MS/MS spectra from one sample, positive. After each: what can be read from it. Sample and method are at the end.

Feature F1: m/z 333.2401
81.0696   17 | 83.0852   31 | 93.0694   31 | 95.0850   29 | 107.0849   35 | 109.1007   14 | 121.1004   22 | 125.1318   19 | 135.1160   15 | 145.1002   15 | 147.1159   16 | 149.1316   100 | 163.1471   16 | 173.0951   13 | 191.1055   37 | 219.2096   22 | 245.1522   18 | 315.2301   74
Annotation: Ion formula C21H33O3+; adduct and structure open. (p = 1.00). RT 10.9 min.
Assigned peaks: 81.0696: C6H9+; 83.0852: C6H11+; 93.0694: C7H9+; 95.0850: C7H11+; 107.0849: C8H11+; 109.1007: C8H13+; 121.1004: C9H13+; 125.1318: C9H17+; 135.1160: C10H15+ (C11H18O3 lost); 145.1002: C11H13+ (C10H20O3 lost); 147.1159: C11H15+ (C10H18O3 lost); 149.1316: C11H17+ (C10H16O3 lost); 163.1471: C12H19+ (C9H14O3 lost); 173.0951: C12H13O+ (C9H20O2 lost); 191.1055: C12H15O2+ (C9H18O lost); 219.2096: C16H27+ (C5H6O3 lost); 245.1522: C16H21O2+ (C5H12O lost); 315.2301: C21H31O2+ (H2O lost)
Chance of each structure for C21H32O3 [M+H]+: Demethylincisterol A3, CC(C)C(C)C=CC(C)C1CCC2C3=CC(=O)OC3(O)CCC21C: 0.32; Fusariumin C, CCC(C)C(C)C=CC(C)C1CCC2=C(C(=O)O)C(=O)CCC21C: 0.05; other: 0.63

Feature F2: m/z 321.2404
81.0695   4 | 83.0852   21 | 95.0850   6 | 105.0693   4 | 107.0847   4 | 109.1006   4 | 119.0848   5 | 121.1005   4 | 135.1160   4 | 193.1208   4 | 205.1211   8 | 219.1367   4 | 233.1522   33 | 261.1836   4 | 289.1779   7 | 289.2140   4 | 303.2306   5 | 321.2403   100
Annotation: Ion formula C20H33O3+; adduct and structure open. (p = 1.00). RT 10.7 min.
Assigned peaks: 81.0695: C6H9+; 83.0852: C6H11+; 95.0850: C7H11+; 105.0693: C8H9+; 107.0847: C8H11+; 109.1006: C8H13+; 119.0848: C9H11+; 121.1005: C9H13+; 135.1160: C10H15+ (C10H18O3 lost); 193.1208: C12H17O2+ (C8H16O lost); 205.1211: C13H17O2+ (C7H16O lost); 219.1367: C14H19O2+ (C6H14O lost); 233.1522: C15H21O2+ (C5H12O lost); 261.1836: C17H25O2+ (C3H8O lost); 289.2140: C19H29O2+ (CH4O lost); 303.2306: C20H31O2+ (H2O lost); 321.2403: C20H33O3+ (precursor)

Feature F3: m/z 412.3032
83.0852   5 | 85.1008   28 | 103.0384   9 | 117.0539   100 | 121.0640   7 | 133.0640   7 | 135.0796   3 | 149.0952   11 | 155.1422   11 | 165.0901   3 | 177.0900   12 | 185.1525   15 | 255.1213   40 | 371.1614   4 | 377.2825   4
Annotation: Likely formula C23H38O5 ([M+NH4]+, ion C23H42NO5+). (p = 0.96). RT 11.0 min.
Assigned peaks: 83.0852: C6H11+; 85.1008: C6H13+; 103.0384: C4H7O3+; 117.0539: C5H9O3+; 121.0640: C8H9O+; 133.0640: C9H9O+; 149.0952: C10H13O+; 155.1422: C10H19O+; 177.0900: C11H13O2+; 185.1525: C11H21O2+; 255.1213: C13H19O5+ (C10H23N lost)

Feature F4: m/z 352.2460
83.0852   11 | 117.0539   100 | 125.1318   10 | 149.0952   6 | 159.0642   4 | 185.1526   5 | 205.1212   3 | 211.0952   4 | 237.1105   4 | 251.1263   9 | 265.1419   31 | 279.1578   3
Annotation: Likely formula C20H30O4 ([M+NH4]+, ion C20H34NO4+). (p = 0.97). RT 10.8 min.
Assigned peaks: 83.0852: C6H11+; 117.0539: C5H9O3+; 125.1318: C9H17+; 149.0952: C10H13O+; 185.1526: C11H21O2+ (C9H13NO2 lost); 237.1105: C13H17O4+ (C7H17N lost); 251.1263: C14H19O4+ (C6H15N lost); 265.1419: C15H21O4+ (C5H13N lost)

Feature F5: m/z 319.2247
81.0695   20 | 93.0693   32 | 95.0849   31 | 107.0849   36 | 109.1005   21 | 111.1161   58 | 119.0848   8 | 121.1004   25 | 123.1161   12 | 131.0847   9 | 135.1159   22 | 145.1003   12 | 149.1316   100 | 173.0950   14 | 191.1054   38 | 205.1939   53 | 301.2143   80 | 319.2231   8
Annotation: Likely formula C20H30O3 ([M+H]+, ion C20H31O3+). (p = 0.81). RT 10.7 min.
Assigned peaks: 81.0695: C6H9+; 93.0693: C7H9+; 95.0849: C7H11+; 107.0849: C8H11+; 109.1005: C8H13+; 111.1161: C8H15+; 119.0848: C9H11+; 121.1004: C9H13+ (C11H18O3 lost); 123.1161: C9H15+ (C11H16O3 lost); 131.0847: C10H11+ (C10H20O3 lost); 135.1159: C10H15+ (C10H16O3 lost); 145.1003: C11H13+ (C9H18O3 lost); 149.1316: C11H17+ (C9H14O3 lost); 173.0950: C12H13O+ (C8H18O2 lost); 191.1054: C12H15O2+ (C8H16O lost); 205.1939: C15H25+ (C5H6O3 lost); 301.2143: C20H29O2+ (H2O lost); 319.2231: C20H31O3+ (precursor)

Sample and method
Source given for the study: environmental samples
Instrument: Q Exactive
Bloom: 3
Extract: PPL solid-phase extraction
Setting: BEAST 2018 mesocosm experiment
Material: seawater dissolved organic matter
Project: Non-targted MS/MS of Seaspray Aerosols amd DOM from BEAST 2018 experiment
